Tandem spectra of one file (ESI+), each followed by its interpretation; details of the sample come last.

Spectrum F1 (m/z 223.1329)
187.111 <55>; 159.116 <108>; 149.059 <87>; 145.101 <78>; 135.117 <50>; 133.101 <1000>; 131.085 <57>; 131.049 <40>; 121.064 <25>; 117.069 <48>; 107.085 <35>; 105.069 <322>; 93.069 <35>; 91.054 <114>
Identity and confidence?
The ion is C13H19O3+. Confidence 1.00. It comes off at 9.1 min.
Peak formulas, by exact mass: 91.054 = C7H7+ | 105.069 = C8H9+ | 117.069 = C9H9+ | 131.085 = C10H11+ (loss of C3H8O3) | 133.101 = C10H13+ (loss of C3H6O3) | 135.117 = C10H15+ (loss of C3H4O3) | 145.101 = C11H13+ (loss of C2H6O3) | 149.059 = C9H9O2+ (loss of C4H10O) | 159.116 = C12H15+ (loss of CH2O2 + H2O) | 187.111 = C13H15O+ (loss of 2 H2O)

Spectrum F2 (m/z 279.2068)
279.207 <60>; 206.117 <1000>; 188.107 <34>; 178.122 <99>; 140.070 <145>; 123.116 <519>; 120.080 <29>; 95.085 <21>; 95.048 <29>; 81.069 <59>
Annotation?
Likely formula C16H26N2O2 ([M+H]+, ion C16H27N2O2+). Confidence 0.87. It comes off at 9.1 min.
Peak formulas, by exact mass: 81.069 = C6H9+ | 123.116 = C9H15+ | 140.070 = C7H10NO2+ | 178.122 = C11H16NO+ | 206.117 = C12H16NO2+ (loss of C4H11N) | 279.207 = precursor

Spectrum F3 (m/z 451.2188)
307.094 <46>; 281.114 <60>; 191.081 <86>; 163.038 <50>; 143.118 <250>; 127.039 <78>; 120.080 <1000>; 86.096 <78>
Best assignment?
Likely formula C21H30N4O7 ([M+H]+, ion C21H31N4O7+). Class: Polypeptides. Confidence 0.96. It comes off at 9.1 min.
Peak formulas, by exact mass: 86.096 = C5H12N+ | 120.080 = C8H10N+ | 127.039 = C6H7O3+ | 143.118 = C7H15N2O+ | 163.038 = C9H7O3+ | 191.081 = C10H11N2O2+

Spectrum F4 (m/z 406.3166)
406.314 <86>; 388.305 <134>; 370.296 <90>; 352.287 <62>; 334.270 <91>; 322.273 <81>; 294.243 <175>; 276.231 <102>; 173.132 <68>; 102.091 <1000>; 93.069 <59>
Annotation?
Likely formula C21H43NO6 ([M+H]+, ion C21H44NO6+). Confidence 0.85. It comes off at 9.1 min.
Peak formulas, by exact mass: 93.069 = C7H9+ | 102.091 = C5H12NO+ | 173.132 = C13H17+ | 276.231 = C18H30NO+ | 294.243 = C18H32NO2+ | 322.273 = C20H36NO2+ (loss of CH8O4) | 388.305 = C21H42NO5+ (loss of H2O) | 406.314 = precursor

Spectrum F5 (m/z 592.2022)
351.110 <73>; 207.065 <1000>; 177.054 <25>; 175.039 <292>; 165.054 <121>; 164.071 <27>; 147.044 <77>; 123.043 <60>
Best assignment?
The ion is C28H34NO13+. Confidence 0.99. It comes off at 9.2 min.
Chance of each structure for C28H30O13 [M+NH4]+: 0.07 COC(=O)C1(O)CC(O)C(OC(=O)C=Cc2cc(OC)c(O)c(OC)c2)C(OC(=O)C=Cc2ccc(O)c(O)c2)C1 | 0.04 COC(=O)C1(O)CC(O)C(OC(=O)C=Cc2ccc(O)c(O)c2)C(OC(=O)C=Cc2cc(OC)c(O)c(OC)c2)C1 | 0.03 COC(=O)C1(O)CC(OC(=O)C=Cc2ccc(O)c(O)c2)C(O)C(OC(=O)C=Cc2cc(OC)c(O)c(OC)c2)C1 | 0.86 not listed
Peak formulas, by exact mass: 123.043 = C7H7O2+ | 147.044 = C9H7O2+ | 165.054 = C9H9O3+ | 175.039 = C10H7O3+ | 207.065 = C11H11O4+

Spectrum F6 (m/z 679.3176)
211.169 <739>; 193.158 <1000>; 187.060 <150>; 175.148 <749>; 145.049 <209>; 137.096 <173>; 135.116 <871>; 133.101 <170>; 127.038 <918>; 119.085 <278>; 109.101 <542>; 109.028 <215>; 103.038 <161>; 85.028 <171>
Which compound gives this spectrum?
Likely formula C31H50O16 ([M+H]+, ion C31H51O16+). Confidence 0.89. It comes off at 9.5 min.
Peak formulas, by exact mass: 85.028 = C4H5O2+ | 103.038 = C4H7O3+ | 109.028 = C6H5O2+ | 109.101 = C8H13+ | 119.085 = C9H11+ | 127.038 = C6H7O3+ | 133.101 = C10H13+ | 135.116 = C10H15+ | 137.096 = C9H13O+ | 145.049 = C6H9O4+ | 175.148 = C13H19+ | 187.060 = C8H11O5+ | 193.158 = C13H21O+ | 211.169 = C13H23O2+

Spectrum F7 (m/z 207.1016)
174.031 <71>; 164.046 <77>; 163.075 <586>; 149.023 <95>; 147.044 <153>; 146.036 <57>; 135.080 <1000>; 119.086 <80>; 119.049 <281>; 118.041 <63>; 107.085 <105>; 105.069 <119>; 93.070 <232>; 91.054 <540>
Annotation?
The ion is C12H15O3+. Confidence 0.99. It comes off at 9.8 min.
Peak formulas, by exact mass: 91.054 = C7H7+ | 93.070 = C7H9+ | 105.069 = C8H9+ | 107.085 = C8H11+ | 119.049 = C8H7O+ (loss of C4H8O2) | 119.086 = C9H11+ (loss of C3H4O3) | 135.080 = C9H11O+ (loss of C3H4O2) | 147.044 = C9H7O2+ (loss of C3H8O) | 149.023 = C8H5O3+ (loss of C4H10) | 163.075 = C10H11O2+ (loss of C2H4O)

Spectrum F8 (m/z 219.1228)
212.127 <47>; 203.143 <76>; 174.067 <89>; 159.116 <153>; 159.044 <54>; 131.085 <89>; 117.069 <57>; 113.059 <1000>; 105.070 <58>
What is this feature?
Likely formula C10H18O5 ([M+H]+, ion C10H19O5+). Confidence 0.96. It comes off at 9.8 min.
Chance of each structure for C10H18O5 [M+H]+: 0.09 2-[2-(2-hydroxyethoxy)ethoxy]ethyl 2-methylprop-2-enoate, C=C(C)C(=O)OCCOCCOCCO | 0.05 O=C(OCCOCCOCCO)C1CC1 (in silico) | 0.86 not listed
Peak formulas, by exact mass: 105.070 = C8H9+ | 113.059 = C6H9O2+ | 117.069 = C9H9+

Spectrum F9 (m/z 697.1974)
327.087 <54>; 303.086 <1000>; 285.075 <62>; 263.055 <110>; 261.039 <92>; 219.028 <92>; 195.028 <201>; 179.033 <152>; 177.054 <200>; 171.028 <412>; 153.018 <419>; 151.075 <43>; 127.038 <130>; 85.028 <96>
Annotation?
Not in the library, but it fragments like Hesperidin (COc1ccc(C2CC(=O)c3c(O)cc(OC4OC(COC5OC(C)C(O)C(O)C5O)C(O)C(O)C4O)cc3O2)cc1O) offset by +86.0004 = +C3H2O3. Likely C31H36O18, observed as [M+H]+. The formula is firmer than the structure. It comes off at 10.1 min.
Peak formulas, by exact mass: 85.028 = C4H5O2+ | 151.075 = C9H11O2+ | 153.018 = C7H5O4+ | 171.028 = C7H7O5+ | 177.054 = C10H9O3+ | 179.033 = C9H7O4+ | 195.028 = C9H7O5+ | 219.028 = C11H7O5+ | 261.039 = C13H9O6+ | 263.055 = C13H11O6+ | 285.075 = C16H13O5+ | 303.086 = C16H15O6+

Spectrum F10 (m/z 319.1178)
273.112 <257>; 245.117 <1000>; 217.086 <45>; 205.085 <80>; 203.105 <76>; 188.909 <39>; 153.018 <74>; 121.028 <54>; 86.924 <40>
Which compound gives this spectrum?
Likely formula C17H18O6 ([M+H]+, ion C17H19O6+). Confidence 0.71. It comes off at 10.4 min.
Peak formulas, by exact mass: 121.028 = C7H5O2+ | 153.018 = C7H5O4+ | 203.105 = C13H15O2+ | 205.085 = C12H13O3+ | 245.117 = C15H17O3+ (loss of C2H2O3) | 273.112 = C16H17O4+ (loss of CH2O2)

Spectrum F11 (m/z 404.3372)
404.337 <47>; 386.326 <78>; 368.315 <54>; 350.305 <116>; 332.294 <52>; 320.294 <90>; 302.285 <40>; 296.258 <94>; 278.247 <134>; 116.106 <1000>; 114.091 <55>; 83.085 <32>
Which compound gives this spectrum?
Likely formula C22H45NO5 ([M+H]+, ion C22H46NO5+). Confidence 0.80. It comes off at 10.4 min.
Peak formulas, by exact mass: 114.091 = C6H12NO+ | 116.106 = C6H14NO+ | 320.294 = C21H38NO+ (loss of CH8O4) | 332.294 = C22H38NO+ (loss of H8O4) | 368.315 = C22H42NO3+ (loss of 2 H2O) | 386.326 = C22H44NO4+ (loss of H2O) | 404.337 = precursor

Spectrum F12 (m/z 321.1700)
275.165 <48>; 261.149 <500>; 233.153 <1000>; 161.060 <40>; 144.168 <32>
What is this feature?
The ion is C18H25O5+. Confidence 0.99. It comes off at 10.4 min.
Peak formulas, by exact mass: 233.153 = C15H21O2+ (loss of C3H4O3)

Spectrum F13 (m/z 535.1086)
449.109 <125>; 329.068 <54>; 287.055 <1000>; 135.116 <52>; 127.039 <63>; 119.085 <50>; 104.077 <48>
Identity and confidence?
Likely formula C24H22O14 ([M+H]+, ion C24H23O14+). Confidence 0.93. It comes off at 10.4 min.
Peak formulas, by exact mass: 119.085 = C9H11+ | 127.039 = C6H7O3+ | 135.116 = C10H15+ | 287.055 = C15H11O6+

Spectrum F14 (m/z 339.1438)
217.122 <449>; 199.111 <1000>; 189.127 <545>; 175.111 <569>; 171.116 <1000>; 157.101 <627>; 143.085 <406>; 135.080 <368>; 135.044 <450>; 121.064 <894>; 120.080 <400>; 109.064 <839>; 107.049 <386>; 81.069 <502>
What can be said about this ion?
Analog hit: 7,8-Dihydroxy calonectrin | CC(=O)OCC12C(C=C(C)C(O)C1O)OC1C(OC(C)=O)CC2(C)C12CO2 | [M+H-H2O]+ | delta -26.0157 | -C2H2. Ion formula C17H23O7+. The scaffold is a hypothesis. It comes off at 10.5 min.
Peak formulas, by exact mass: 81.069 = C6H9+ | 107.049 = C7H7O+ | 109.064 = C7H9O+ | 121.064 = C8H9O+ | 135.080 = C9H11O+ | 143.085 = C11H11+ | 157.101 = C12H13+ | 171.116 = C13H15+ | 175.111 = C12H15O+ | 189.127 = C13H17O+ | 199.111 = C14H15O+ | 217.122 = C14H17O2+

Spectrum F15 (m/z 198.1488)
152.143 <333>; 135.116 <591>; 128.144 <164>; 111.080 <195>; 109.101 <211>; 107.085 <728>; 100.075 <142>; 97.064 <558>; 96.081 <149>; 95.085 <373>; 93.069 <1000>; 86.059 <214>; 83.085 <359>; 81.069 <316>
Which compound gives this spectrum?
The ion is C11H20NO2+. Confidence 1.00. It comes off at 10.5 min.
Peak formulas, by exact mass: 81.069 = C6H9+ | 83.085 = C6H11+ | 86.059 = C4H8NO+ | 93.069 = C7H9+ | 95.085 = C7H11+ | 96.081 = C6H10N+ | 97.064 = C6H9O+ | 100.075 = C5H10NO+ (loss of C6H10O) | 107.085 = C8H11+ (loss of C3H9NO2) | 109.101 = C8H13+ (loss of C3H7NO2) | 111.080 = C7H11O+ (loss of C4H9NO) | 128.144 = C8H18N+ (loss of C3H2O2) | 135.116 = C10H15+ (loss of CH5NO2) | 152.143 = C10H18N+ (loss of CH2O2)

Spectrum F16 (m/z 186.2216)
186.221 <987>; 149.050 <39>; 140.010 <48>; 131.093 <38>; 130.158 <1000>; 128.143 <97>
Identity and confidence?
The ion is C12H28N+. Confidence 1.00. It comes off at 10.6 min.
Peak formulas, by exact mass: 128.143 = C8H18N+ (loss of C4H10) | 130.158 = C8H20N+ (loss of C4H8) | 186.221 = precursor

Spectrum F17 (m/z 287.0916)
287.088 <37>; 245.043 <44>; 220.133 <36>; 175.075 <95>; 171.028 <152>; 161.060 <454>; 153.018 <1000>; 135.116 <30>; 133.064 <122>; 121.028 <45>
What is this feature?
The ion is C16H15O5+. Class: Flavonoids. Confidence 1.00. It comes off at 10.6 min.
Peak formulas, by exact mass: 121.028 = C7H5O2+ | 133.064 = C9H9O+ | 153.018 = C7H5O4+ | 161.060 = C10H9O2+ | 171.028 = C7H7O5+ | 175.075 = C11H11O2+ | 245.043 = C13H9O5+ (loss of C3H6) | 287.088 = precursor

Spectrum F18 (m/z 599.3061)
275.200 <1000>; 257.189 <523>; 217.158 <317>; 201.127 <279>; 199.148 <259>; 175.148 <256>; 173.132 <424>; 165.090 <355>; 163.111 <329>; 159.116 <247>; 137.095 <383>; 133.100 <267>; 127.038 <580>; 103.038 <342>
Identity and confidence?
The ion is C30H47O12+. Confidence 0.99. It comes off at 10.8 min.
Peak formulas, by exact mass: 103.038 = C4H7O3+ | 127.038 = C6H7O3+ | 133.100 = C10H13+ | 137.095 = C9H13O+ | 159.116 = C12H15+ | 163.111 = C11H15O+ | 165.090 = C10H13O2+ | 173.132 = C13H17+ | 175.148 = C13H19+ | 199.148 = C15H19+ | 201.127 = C14H17O+ | 217.158 = C15H21O+ | 257.189 = C18H25O+ | 275.200 = C18H27O2+

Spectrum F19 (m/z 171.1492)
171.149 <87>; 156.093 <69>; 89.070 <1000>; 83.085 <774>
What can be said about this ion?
Likely formula C9H18N2O ([M+H]+, ion C9H19N2O+). Confidence 0.95. It comes off at 10.9 min.
Peak formulas, by exact mass: 83.085 = C6H11+ (loss of C3H8N2O) | 89.070 = C3H9N2O+ (loss of C6H10) | 171.149 = precursor

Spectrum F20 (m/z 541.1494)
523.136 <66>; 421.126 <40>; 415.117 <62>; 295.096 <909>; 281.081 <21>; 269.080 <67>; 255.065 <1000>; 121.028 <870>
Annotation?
Best formula C31H24O9 as [M+H]+; not identified further. It comes off at 11.9 min.
Peak formulas, by exact mass: 121.028 = C7H5O2+ | 255.065 = C15H11O4+ | 269.080 = C16H13O4+ | 295.096 = C18H15O4+ | 415.117 = C25H19O6+ | 523.136 = C31H23O8+ (loss of H2O)

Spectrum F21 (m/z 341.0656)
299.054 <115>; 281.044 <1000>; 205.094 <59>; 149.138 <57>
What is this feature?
The ion is C18H13O7+. Confidence 0.92. It comes off at 12.3 min.
Peak formulas, by exact mass: 281.044 = C16H9O5+ (loss of C2H4O2) | 299.054 = C16H11O6+ (loss of C2H2O)

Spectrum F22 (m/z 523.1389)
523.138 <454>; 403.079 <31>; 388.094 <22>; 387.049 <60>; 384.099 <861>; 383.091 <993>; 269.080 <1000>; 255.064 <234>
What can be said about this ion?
Tentative composition C31H23O8+. Confidence 0.62. It comes off at 12.7 min.
Peak formulas, by exact mass: 255.064 = C15H11O4+ | 269.080 = C16H13O4+ | 383.091 = C24H15O5+ | 384.099 = C24H16O5+• | 523.138 = precursor

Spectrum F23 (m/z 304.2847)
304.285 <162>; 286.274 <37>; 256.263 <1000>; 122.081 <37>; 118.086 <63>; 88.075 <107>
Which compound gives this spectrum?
The ion is C17H38NO3+. Confidence 1.00. It comes off at 12.9 min.
Peak formulas, by exact mass: 88.075 = C4H10NO+ | 118.086 = C5H12NO2+ | 256.263 = C16H34NO+ (loss of CH4O2) | 304.285 = precursor

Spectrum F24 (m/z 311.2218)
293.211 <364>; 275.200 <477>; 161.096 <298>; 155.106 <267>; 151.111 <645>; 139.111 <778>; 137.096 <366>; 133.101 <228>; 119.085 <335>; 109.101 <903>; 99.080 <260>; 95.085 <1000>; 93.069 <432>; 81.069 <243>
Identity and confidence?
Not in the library, but it fragments like FA 18:3;O offset by +15.9949 = +O. Formula C18H30O4, [M+H]+. The link is tentative. It comes off at 13.0 min.
Peak formulas, by exact mass: 81.069 = C6H9+ | 93.069 = C7H9+ | 95.085 = C7H11+ | 99.080 = C6H11O+ | 109.101 = C8H13+ | 119.085 = C9H11+ | 133.101 = C10H13+ | 137.096 = C9H13O+ | 139.111 = C9H15O+ | 151.111 = C10H15O+ | 275.200 = C18H27O2+ (loss of 2 H2O)

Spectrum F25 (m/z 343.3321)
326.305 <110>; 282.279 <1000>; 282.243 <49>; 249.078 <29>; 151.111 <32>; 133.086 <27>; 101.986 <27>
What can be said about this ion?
Likely formula C20H42N2O2 ([M+H]+, ion C20H43N2O2+). Confidence 0.98. It comes off at 14.0 min.
Chance of each structure for C20H42N2O2 [M+H]+: 0.16 N-[2-(2-hydroxyethylamino)ethyl]hexadecanamide, CCCCCCCCCCCCCCCC(=O)NCCNCCO | 0.06 CCCCCCCCCCCCCCCC(=O)N(CCN)CCO (in silico) | 0.78 not listed
Peak formulas, by exact mass: 282.279 = C18H36NO+ (loss of C2H7NO)

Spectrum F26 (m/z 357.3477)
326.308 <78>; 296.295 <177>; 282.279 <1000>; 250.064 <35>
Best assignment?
Likely formula C21H44N2O2 ([M+H]+, ion C21H45N2O2+). Confidence 0.97. It comes off at 14.1 min.
Chance of each structure for C21H44N2O2 [M+H]+: 0.39 N-[2-[2-hydroxyethyl(methyl)amino]ethyl]hexadecanamide, CCCCCCCCCCCCCCCC(=O)NCCN(C)CCO | 0.61 not listed
Peak formulas, by exact mass: 282.279 = C18H36NO+ (loss of C3H9NO)

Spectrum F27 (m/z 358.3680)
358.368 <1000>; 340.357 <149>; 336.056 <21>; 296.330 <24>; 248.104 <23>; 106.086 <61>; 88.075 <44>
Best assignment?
The ion is C22H48NO2+. Confidence 1.00. It comes off at 14.9 min.
Peak formulas, by exact mass: 296.330 = C20H42N+ (loss of C2H6O2) | 340.357 = C22H46NO+ (loss of H2O) | 358.368 = precursor

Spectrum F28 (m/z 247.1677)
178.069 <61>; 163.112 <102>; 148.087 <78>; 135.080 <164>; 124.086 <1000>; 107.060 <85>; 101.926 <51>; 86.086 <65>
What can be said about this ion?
The ion is C12H19N6+. Confidence 0.99. It comes off at 15.3 min.
Peak formulas, by exact mass: 107.060 = C6H7N2+ | 124.086 = C6H10N3+ | 148.087 = C8H10N3+ (loss of C4H9N3)

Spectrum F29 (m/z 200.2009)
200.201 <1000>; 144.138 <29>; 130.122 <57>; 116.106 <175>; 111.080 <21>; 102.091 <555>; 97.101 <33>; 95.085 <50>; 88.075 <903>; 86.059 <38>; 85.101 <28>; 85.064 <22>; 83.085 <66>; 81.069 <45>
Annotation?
Likely formula C12H25NO ([M+H]+, ion C12H26NO+). Confidence 0.98. It comes off at 15.4 min.
Chance of each structure for C12H25NO [M+H]+: 0.44 Dodecanamide, CCCCCCCCCCCC(N)=O | 0.05 N,N-Dimethyldecanamide, CCCCCCCCCC(=O)N(C)C | 0.51 not listed
Peak formulas, by exact mass: 81.069 = C6H9+ | 83.085 = C6H11+ | 86.059 = C4H8NO+ | 88.075 = C4H10NO+ | 95.085 = C7H11+ | 102.091 = C5H12NO+ (loss of C7H14) | 116.106 = C6H14NO+ (loss of C6H12) | 130.122 = C7H16NO+ (loss of C5H10) | 200.201 = precursor

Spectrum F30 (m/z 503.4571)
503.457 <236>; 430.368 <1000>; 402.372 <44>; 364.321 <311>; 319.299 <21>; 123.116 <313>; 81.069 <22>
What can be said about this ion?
Unknown. It comes off at 15.7 min.

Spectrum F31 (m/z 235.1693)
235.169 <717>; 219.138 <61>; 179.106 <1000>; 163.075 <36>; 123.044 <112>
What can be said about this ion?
The ion is C15H23O2+. Confidence 1.00. It comes off at 15.9 min.
Peak formulas, by exact mass: 123.044 = C7H7O2+ | 179.106 = C11H15O2+ (loss of C4H8) | 219.138 = C14H19O2+ (loss of CH4) | 235.169 = precursor

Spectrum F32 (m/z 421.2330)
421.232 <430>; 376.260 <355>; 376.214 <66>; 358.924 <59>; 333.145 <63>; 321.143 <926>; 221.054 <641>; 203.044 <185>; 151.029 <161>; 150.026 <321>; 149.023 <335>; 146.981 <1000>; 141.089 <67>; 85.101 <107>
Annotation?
Formula C18H39O7P, ion [M+Na]+. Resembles Tri(butoxyethyl)phosphate (CCCCOCCOP(=O)(OCCOCCCC)OCCOCCCC) but not peak for peak; possibly an isomer. It comes off at 16.1 min.
Peak formulas, by exact mass: 141.089 = C6H14NaO2+ | 146.981 = C2H5NaO4P+ | 203.044 = C6H13NaO4P+ | 221.054 = C6H15NaO5P+ | 321.143 = C12H27NaO6P+ | 421.232 = precursor

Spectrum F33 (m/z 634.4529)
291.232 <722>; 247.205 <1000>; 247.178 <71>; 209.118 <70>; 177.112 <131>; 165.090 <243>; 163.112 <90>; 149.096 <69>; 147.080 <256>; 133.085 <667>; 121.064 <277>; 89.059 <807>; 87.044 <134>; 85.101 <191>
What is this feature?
Level 3: C33H60O10 | [M+NH4]+ | Nonoxynol-9 or isomer | CCCCCCCCCc1ccc(OCCOCCOCCOCCOCCOCCOCCOCCOCCO)cc1. It comes off at 17.0 min.
Peak formulas, by exact mass: 85.101 = C6H13+ | 87.044 = C4H7O2+ | 89.059 = C4H9O2+ | 121.064 = C8H9O+ | 133.085 = C6H13O3+ | 147.080 = C10H11O+ | 149.096 = C10H13O+ | 163.112 = C11H15O+ | 165.090 = C10H13O2+ | 177.112 = C8H17O4+ | 247.205 = C17H27O+ | 291.232 = C19H31O2+

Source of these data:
Sample origin: Sorghum bicolor
Instrument: Orbitrap Fusion
Method: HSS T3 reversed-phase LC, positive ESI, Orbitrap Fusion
Material: root
Strain: accession PI56
Dataset: Sorghum Root Metabolomics
Tags: Sorghum, root, plant
Accession: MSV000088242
